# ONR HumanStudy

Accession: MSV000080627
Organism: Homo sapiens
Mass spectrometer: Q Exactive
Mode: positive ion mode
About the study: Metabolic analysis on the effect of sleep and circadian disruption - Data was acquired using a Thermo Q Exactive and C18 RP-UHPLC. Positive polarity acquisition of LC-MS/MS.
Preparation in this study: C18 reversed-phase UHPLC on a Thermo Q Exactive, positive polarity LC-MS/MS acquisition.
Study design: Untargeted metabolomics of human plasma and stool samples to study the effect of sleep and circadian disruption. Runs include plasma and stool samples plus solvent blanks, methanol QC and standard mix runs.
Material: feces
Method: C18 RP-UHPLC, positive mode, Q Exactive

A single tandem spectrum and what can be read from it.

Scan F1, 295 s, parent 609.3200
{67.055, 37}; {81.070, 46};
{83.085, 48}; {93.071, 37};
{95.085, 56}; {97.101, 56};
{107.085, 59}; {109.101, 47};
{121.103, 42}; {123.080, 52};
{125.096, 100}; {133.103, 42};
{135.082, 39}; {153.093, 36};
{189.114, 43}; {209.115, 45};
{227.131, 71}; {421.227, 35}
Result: C30H50NaO11+; most likely C30H50O11 as [M+Na]+. No structure assigned. This ion alone may not settle the call. (p = 0.92)
